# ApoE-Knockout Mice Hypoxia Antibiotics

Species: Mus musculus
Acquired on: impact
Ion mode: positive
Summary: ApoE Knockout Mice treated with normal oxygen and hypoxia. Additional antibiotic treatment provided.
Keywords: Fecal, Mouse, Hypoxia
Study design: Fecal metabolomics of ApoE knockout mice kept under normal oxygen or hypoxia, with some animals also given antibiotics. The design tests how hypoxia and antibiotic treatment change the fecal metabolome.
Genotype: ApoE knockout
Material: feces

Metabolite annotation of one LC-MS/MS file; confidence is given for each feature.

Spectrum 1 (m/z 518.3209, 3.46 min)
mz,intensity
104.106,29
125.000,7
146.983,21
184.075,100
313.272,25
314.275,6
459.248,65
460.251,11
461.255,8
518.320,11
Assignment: Ion formula C24H50NNaO7P+; adduct and structure open. Likely class: Glycerophospholipids.
Peak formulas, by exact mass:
  104.106: C5H14NO+
  146.983: C2H5NaO4P+
  313.272: C19H37O3+
  459.248: C21H41NaO7P+
  518.320: C24H50NNaO7P+ (precursor)

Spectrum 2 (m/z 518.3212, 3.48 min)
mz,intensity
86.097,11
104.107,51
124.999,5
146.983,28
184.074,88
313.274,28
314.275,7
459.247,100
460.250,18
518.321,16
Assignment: Tentative: LPC 16:0 (C24H50NO7P, [M+Na]+).
Peak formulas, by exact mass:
  86.097: C5H12N+
  104.107: C5H14NO+
  146.983: C2H5NaO4P+
  313.274: C19H37O3+
  459.247: C21H41NaO7P+
  518.321: C24H50NNaO7P+ (precursor)

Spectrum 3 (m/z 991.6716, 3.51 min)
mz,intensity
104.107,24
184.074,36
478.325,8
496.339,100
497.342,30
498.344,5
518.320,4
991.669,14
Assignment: Ion formula C48H101N2O14P2+; adduct and structure open. Likely class: Glycerophospholipids.
Peak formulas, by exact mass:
  104.107: C5H14NO+
  184.074: C5H15NO4P+
  991.669: C48H101N2O14P2+ (precursor)

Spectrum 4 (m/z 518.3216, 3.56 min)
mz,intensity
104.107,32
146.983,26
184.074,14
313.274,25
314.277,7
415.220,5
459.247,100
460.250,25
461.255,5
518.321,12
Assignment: Tentative: LPC 16:0 (C24H50NO7P, [M+Na]+).
Peak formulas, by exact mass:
  104.107: C5H14NO+
  146.983: C2H5NaO4P+
  313.274: C19H37O3+
  415.220: C19H37NaO6P+
  459.247: C21H41NaO7P+
  518.321: C24H50NNaO7P+ (precursor)

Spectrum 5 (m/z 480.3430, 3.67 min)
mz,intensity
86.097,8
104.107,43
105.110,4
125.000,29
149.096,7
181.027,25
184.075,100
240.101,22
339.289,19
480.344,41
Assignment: Ion C24H51NO6P+, likely [M+H]+ of C24H50NO6P; structure open.
Peak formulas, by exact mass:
  86.097: C5H12N+
  104.107: C5H14NO+
  125.000: C2H6O4P+
  149.096: C10H13O+
  181.027: C5H10O5P+
  184.075: C5H15NO4P+
  339.289: C21H39O3+
  480.344: C24H51NO6P+ (precursor)

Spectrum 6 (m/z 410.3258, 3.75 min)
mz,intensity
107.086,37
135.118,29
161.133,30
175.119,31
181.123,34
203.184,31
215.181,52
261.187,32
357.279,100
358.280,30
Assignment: Ion formula C24H44NO4+; adduct and structure open.
Peak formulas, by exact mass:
  107.086: C8H11+
  135.118: C10H15+
  161.133: C12H17+
  181.123: C11H17O2+
  215.181: C16H23+
  357.279: C24H37O2+

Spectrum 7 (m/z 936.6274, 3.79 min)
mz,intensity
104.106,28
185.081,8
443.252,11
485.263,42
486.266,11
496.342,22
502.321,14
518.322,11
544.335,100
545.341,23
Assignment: Unknown.

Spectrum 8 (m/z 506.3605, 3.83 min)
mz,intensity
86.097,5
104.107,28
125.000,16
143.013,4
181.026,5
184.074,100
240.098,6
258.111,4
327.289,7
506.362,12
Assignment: Lipid LPC O-18:2 (C26H52NO6P, [M+H]+); chains and positions are not fixed.
Peak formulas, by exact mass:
  86.097: C5H12N+
  104.107: C5H14NO+
  125.000: C2H6O4P+
  181.026: C5H10O5P+
  184.074: C5H15NO4P+
  327.289: C20H39O3+
  506.362: C26H53NO6P+ (precursor)

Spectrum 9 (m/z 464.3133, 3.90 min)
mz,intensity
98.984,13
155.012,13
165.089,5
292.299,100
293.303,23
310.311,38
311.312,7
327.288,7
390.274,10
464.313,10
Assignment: Ion C23H47NO6P+, likely [M+H]+ of C23H46NO6P; structure open. Likely class: Glycerophospholipids.
Peak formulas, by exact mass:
  98.984: H4O4P+
  155.012: C3H8O5P+
  292.299: C20H38N+
  310.311: C20H40NO+
  327.288: C20H39O3+
  464.313: C23H47NO6P+ (precursor)
Possible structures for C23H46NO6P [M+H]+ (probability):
  CCCCCC=CCC=CCCCCCCCCNCCOP(=O)(O)OCC(O)CO (in silico) 14%
  not listed 86%

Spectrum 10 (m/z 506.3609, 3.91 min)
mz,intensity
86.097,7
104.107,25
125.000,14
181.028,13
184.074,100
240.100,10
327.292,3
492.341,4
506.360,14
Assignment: Lipid LPC O-18:2 (C26H52NO6P, [M+H]+); chains and positions are not fixed.
Peak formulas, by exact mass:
  86.097: C5H12N+
  104.107: C5H14NO+
  125.000: C2H6O4P+
  184.074: C5H15NO4P+
  240.100: C8H19NO5P+
  506.360: C26H53NO6P+ (precursor)

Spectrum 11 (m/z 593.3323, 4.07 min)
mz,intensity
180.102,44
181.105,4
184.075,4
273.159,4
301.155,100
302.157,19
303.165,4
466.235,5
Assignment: Ion C33H45N4O6+, likely [M+H]+ of C33H44N4O6; structure open.
Peak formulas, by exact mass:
  180.102: C10H14NO2+
  301.155: C17H21N2O3+
  303.165: C12H23N4O5+
  466.235: C26H32N3O5+
Possible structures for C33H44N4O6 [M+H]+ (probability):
  Urobilinogen, CCC1=C(C)C(Cc2[nH]c(Cc3[nH]c(CC4NC(=O)C(C)=C4CC)c(C)c3CCC(=O)O)c(CCC(=O)O)c2C)NC1=O 45%
  not listed 55%

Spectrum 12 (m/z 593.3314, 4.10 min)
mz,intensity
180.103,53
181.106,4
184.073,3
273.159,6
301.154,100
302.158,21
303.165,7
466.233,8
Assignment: Ion C33H45N4O6+, likely [M+H]+ of C33H44N4O6; structure open. Likely class: Tetrapyrroles and derivatives.
Peak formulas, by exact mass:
  180.103: C10H14NO2+
  301.154: C17H21N2O3+
  303.165: C12H23N4O5+
  466.233: C26H32N3O5+
Possible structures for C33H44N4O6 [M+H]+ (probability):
  Urobilinogen, CCC1=C(C)C(Cc2[nH]c(Cc3[nH]c(CC4NC(=O)C(C)=C4CC)c(C)c3CCC(=O)O)c(CCC(=O)O)c2C)NC1=O 45%
  not listed 55%
